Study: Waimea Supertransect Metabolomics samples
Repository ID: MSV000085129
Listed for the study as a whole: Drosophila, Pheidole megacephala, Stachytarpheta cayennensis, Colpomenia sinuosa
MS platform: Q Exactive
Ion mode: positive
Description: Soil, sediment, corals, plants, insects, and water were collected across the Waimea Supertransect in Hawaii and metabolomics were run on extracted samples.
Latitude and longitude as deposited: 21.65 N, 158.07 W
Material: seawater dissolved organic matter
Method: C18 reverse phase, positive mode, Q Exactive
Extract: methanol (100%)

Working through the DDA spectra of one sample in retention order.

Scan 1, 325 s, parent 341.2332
(95.0862, 27.1) C7H11+
(99.0811, 19.3) C6H11O+
(123.0808, 39.2) C8H11O+
(161.1329, 19.5) C12H17+
(165.1277, 100.0) C11H17O+
(179.1432, 17.1) C12H19O+
(183.1384, 19.6) C11H19O2+
(259.2059, 21.5) C18H27O+ loss of CH6O4
(277.2165, 86.5) C18H29O2+ loss of CH2O2 + H2O
(305.2113, 60.3) C19H29O3+ loss of 2 H2O
ID: Ion formula C19H33O5+; adduct and structure open. (p = 0.99)

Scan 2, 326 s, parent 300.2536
(107.0860, 8.0) C8H11+
(125.0964, 7.9) C8H13O+
(128.1437, 9.0) C8H18N+
(130.1593, 80.9) C8H20N+
(153.0912, 5.8) C9H13O2+
(254.2481, 22.0) C16H32NO+ loss of CH2O2
(282.2430, 100.0) C17H32NO2+ loss of H2O
(300.2534, 17.8) precursor
ID: Likely formula C17H33NO3 ([M+H]+, ion C17H34NO3+). Likely class: Fatty Acyls. (p = 0.98).
Chance of each structure for C17H33NO3 [M+H]+: 9-(octylamino)-9-oxononanoic acid, CCCCCCCCNC(=O)CCCCCCCC(=O)O (0.30) | CCCCN(CCCC)C(=O)CCCCCCCC(=O)O (in silico) (0.09) | something else (0.61)

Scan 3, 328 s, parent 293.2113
(81.0705, 6.6) C6H9+
(95.0498, 18.5) C6H7O+
(95.0861, 7.3) C7H11+
(109.0655, 6.2) C7H9O+
(149.0960, 6.1) C10H13O+
(151.1121, 100.0) C10H15O+
(163.1119, 9.3) C11H15O+
(223.1337, 7.7) C13H19O3+ loss of C5H10
(275.2005, 14.6)
(293.2110, 44.2) precursor
ID: Ion formula C18H29O3+; adduct and structure open. (p = 1.00)

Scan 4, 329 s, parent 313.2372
(81.0706, 58.0) C6H9+
(83.0863, 47.4) C6H11+
(91.0549, 46.9) C7H7+
(93.0705, 38.6) C7H9+
(95.0861, 42.0) C7H11+
(107.0862, 35.2) C8H11+
(109.1016, 37.3) C8H13+
(133.1016, 100.0) C10H13+
(277.2163, 74.1) C18H29O2+ loss of 2 H2O
(295.2281, 44.7) C18H31O3+ loss of H2O
ID: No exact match. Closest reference: FA 18:2;O3 ([M+H-H2O]+ 311.2217), shifted by +2.0157 (+H2). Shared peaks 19, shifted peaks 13. Ion formula C18H33O4+. Treat the relationship as a lead only.

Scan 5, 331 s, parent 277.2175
(79.0549, 30.1) C6H7+
(81.0705, 31.4) C6H9+
(93.0705, 74.3) C7H9+
(95.0861, 29.7) C7H11+
(107.0861, 50.0) C8H11+
(119.0858, 22.3) C9H11+
(121.1015, 41.5) C9H13+
(133.1013, 25.5) C10H13+
(135.1170, 36.1) C10H15+
(277.2159, 100.0) precursor
ID: Ion formula C18H29O2+; adduct and structure open. (p = 1.00)

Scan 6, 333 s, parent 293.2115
(81.0707, 14.3) C6H9+
(95.0862, 19.4) C7H11+
(107.0861, 12.3) C8H11+
(109.1017, 15.7) C8H13+
(131.0859, 100.0) C10H11+
(203.1071, 49.5)
(217.1593, 34.2) C15H21O+ loss of C3H8O2
(257.1903, 48.7) C18H25O+ loss of 2 H2O
(275.2021, 34.1) C18H27O2+ loss of H2O
(293.2148, 35.4) precursor
ID: Ion formula C18H29O3+; adduct and structure open. (p = 1.00)

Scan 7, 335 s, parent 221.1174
(97.0654, 4.3) C6H9O+
(105.0704, 5.9) C8H9+
(133.0651, 5.5) C9H9O+ loss of C4H8O2
(161.0600, 16.1) C10H9O2+ loss of C3H8O
(174.0678, 5.5)
(203.1070, 100.0) C13H15O2+ loss of H2O
(221.1176, 16.5) precursor
ID: Likely formula C13H16O3 ([M+H]+, ion C13H17O3+). (p = 0.92)

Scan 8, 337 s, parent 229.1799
(81.0705, 50.9) C6H9+
(83.0862, 30.1) C6H11+
(93.0707, 12.1) C7H9+
(95.0861, 100.0) C7H11+
(109.1017, 40.9) C8H13+
(121.1015, 27.1) C9H13+
(151.1485, 39.6) C11H19+ loss of C2H6O3
(161.1325, 30.3) C12H17+ loss of CH8O3
(197.1540, 12.1) C12H21O2+ loss of CH4O
(215.1644, 98.8) C12H23O3+ loss of CH2
ID: Likely formula C13H24O3 ([M+H]+, ion C13H25O3+). Likely class: Fatty Acyls. (p = 0.98)

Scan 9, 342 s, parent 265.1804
(121.1016, 44.2) C9H13+
(131.0859, 33.8) C10H11+
(149.0963, 43.8) C10H13O+
(163.1121, 49.6) C11H15O+
(172.1415, 38.5)
(179.1071, 55.4) C11H15O2+ loss of C5H10O
(187.1486, 32.5) C14H19+ loss of C2H6O3
(205.1592, 50.7) C14H21O+ loss of C2H4O2
(233.1539, 52.9) C15H21O2+ loss of CH4O
(265.1812, 100.0) precursor
ID: Likely formula C16H24O3 ([M+H]+, ion C16H25O3+). (p = 0.84)

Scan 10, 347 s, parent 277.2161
(81.0706, 38.6) C6H9+
(93.0705, 28.7) C7H9+
(95.0862, 31.8) C7H11+
(107.0860, 21.7) C8H11+
(109.1017, 19.2) C8H13+
(121.1016, 20.1) C9H13+
(135.1171, 19.9) C10H15+
(151.1120, 43.9) C10H15O+
(189.0734, 19.8)
(277.2162, 100.0) precursor
ID: Ion formula C18H29O2+; adduct and structure open. (p = 1.00)

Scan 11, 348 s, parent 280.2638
(81.0706, 93.7) C6H9+
(83.0862, 48.1) C6H11+
(95.0862, 100.0) C7H11+
(97.1018, 38.3) C7H13+
(109.1017, 68.4) C8H13+
(123.1172, 32.4) C9H15+
(133.1015, 36.4) C10H13+
(245.2267, 64.4) C18H29+ loss of H2O + NH3
(263.2373, 60.3) C18H31O+ loss of NH3
(280.2638, 38.2) precursor
ID: Ion formula C18H34NO+; adduct and structure open. Likely class: Fatty Acyls. (p = 0.99)

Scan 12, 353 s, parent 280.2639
(81.0707, 88.2) C6H9+
(83.0863, 43.1) C6H11+
(95.0862, 100.0) C7H11+
(97.1018, 36.4) C7H13+
(109.1017, 66.1) C8H13+
(123.1172, 32.1) C9H15+
(133.1014, 37.5) C10H13+
(245.2269, 57.3) C18H29+ loss of H2O + NH3
(263.2375, 50.4) C18H31O+ loss of NH3
(280.2634, 37.6) precursor
ID: Ion formula C18H34NO+; adduct and structure open. (p = 0.99)

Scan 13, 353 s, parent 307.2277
(83.0862, 26.7) C6H11+
(107.0862, 32.1) C8H11+
(119.0857, 19.9) C9H11+
(131.0858, 18.4) C10H11+
(145.1012, 26.0) C11H13+
(159.1171, 23.7) C12H15+
(165.1276, 100.0) C11H17O+
(205.1224, 31.5) C13H17O2+
(289.2155, 40.3)
(307.2242, 19.9)
ID: Ion formula C19H31O3+; adduct and structure open. (p = 1.00).
Chance of each structure for C19H30O3 [M+H]+: 9-(3-methyl-5-pentylfuran-2-yl)non-8-enoic acid, CCCCCc1cc(C)c(C=CCCCCCCC(=O)O)o1 (0.17) | something else (0.83)

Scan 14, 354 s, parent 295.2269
(81.0707, 53.4) C6H9+
(93.0706, 43.1) C7H9+
(95.0862, 46.3) C7H11+
(99.0811, 39.0) C6H11O+
(107.0861, 53.7) C8H11+
(109.1016, 30.5) C8H13+
(121.1015, 32.4) C9H13+
(151.1119, 71.7) C10H15O+
(163.1122, 38.0) C11H15O+
(277.2166, 100.0) C18H29O2+ loss of H2O
ID: Ion formula C18H31O3+; adduct and structure open. Likely class: Fatty Acyls. (p = 1.00)

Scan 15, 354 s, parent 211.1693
(81.0707, 18.6) C6H9+
(83.0863, 19.4) C6H11+
(95.0862, 48.2) C7H11+
(109.1017, 100.0) C8H13+
(123.0808, 14.5) C8H11O+ loss of C5H12O
(123.1172, 33.5) C9H15+ loss of C4H8O2
(127.0757, 17.3) C7H11O2+ loss of C6H12
(137.0965, 21.0) C9H13O+ loss of C4H10O
(165.1640, 23.6) C12H21+ loss of CH2O2
(211.1691, 70.6) precursor
ID: Likely formula C13H22O2 ([M+H]+, ion C13H23O2+). (p = 0.99)

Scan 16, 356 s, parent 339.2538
(81.0706, 9.9) C6H9+
(95.0863, 9.1) C7H11+
(105.0705, 9.3) C8H9+
(107.0861, 8.9) C8H11+
(109.0652, 11.8) C7H9O+
(165.1276, 17.2) C11H17O+
(261.2217, 17.9) C18H29O+ loss of C2H6O3
(289.2166, 100.0) C19H29O2+ loss of CH6O2
(307.2272, 20.8) C19H31O3+ loss of CH4O
(321.2430, 49.1) C20H33O3+ loss of H2O
ID: Likely formula C20H34O4 ([M+H]+, ion C20H35O4+). (p = 0.99)

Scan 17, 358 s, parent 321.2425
(81.0707, 12.8) C6H9+
(93.0705, 11.3) C7H9+
(95.0863, 12.8) C7H11+
(105.0706, 8.6) C8H9+
(107.0861, 12.1) C8H11+
(109.0654, 10.8) C7H9O+
(121.1017, 9.5) C9H13+
(261.2216, 36.8) C18H29O+ loss of C2H4O2
(289.2164, 100.0) C19H29O2+ loss of CH4O
(321.2432, 36.1) precursor
ID: Ion formula C20H33O3+; adduct and structure open. (p = 1.00)

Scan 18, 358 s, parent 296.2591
(81.0706, 44.5) C6H9+
(95.0862, 38.5) C7H11+
(109.1017, 57.6) C8H13+
(119.0860, 20.0) C9H11+
(127.1121, 96.8) C8H15O+
(135.1171, 41.7) C10H15+
(169.1226, 64.7) C10H17O2+
(261.2216, 18.1) C18H29O+ loss of H2O + NH3
(279.2321, 100.0) C18H31O2+ loss of NH3
(296.2603, 23.9) precursor
ID: Ion formula C18H34NO2+; adduct and structure open. (p = 0.98)

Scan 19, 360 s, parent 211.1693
(81.0706, 26.8) C6H9+
(83.0863, 26.1) C6H11+
(95.0863, 39.5) C7H11+
(109.0654, 14.8) C7H9O+
(109.1017, 66.8) C8H13+
(123.0811, 16.6) C8H11O+ loss of C5H12O
(123.1173, 24.8) C9H15+ loss of C4H8O2
(127.0758, 37.6) C7H11O2+ loss of C6H12
(165.1642, 30.6) C12H21+ loss of CH2O2
(211.1694, 100.0) precursor
ID: Likely formula C13H22O2 ([M+H]+, ion C13H23O2+). (p = 0.95).
Chance of each structure for C13H22O2 [M+H]+: 2-heptyl-3,4-dimethyl-2H-furan-5-one, CCCCCCCC1OC(=O)C(C)=C1C (0.17) | 5-methyl-3-(5-methylheptyl)furan-2(5H)-one, CCC(C)CCCCC1=CC(C)OC1=O (0.04) | 3-nonylideneoxolan-2-one, CCCCCCCCC=C1CCOC1=O (0.03) | something else (0.76)

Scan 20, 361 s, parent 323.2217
(81.0709, 7.9) C6H9+
(93.0707, 5.4) C7H9+
(95.0864, 7.0) C7H11+
(109.1021, 5.8) C8H13+
(121.1021, 6.1) C9H13+
(221.1551, 9.6) C14H21O2+
(277.2160, 25.6)
(291.1956, 10.3)
(305.2117, 100.0) C19H29O3+ loss of H2O
(323.2223, 28.4) precursor
ID: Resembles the [M+H]+ spectrum of Valerenic acid (CC(=CC1CCC(C)C2CCC(C)=C12)C(=O)O, m/z 235.1693); the precursor differs by +C4H8O2. 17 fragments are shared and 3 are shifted. That gives C19H30O4 ([M+H]+). Treat the relationship as a lead only.
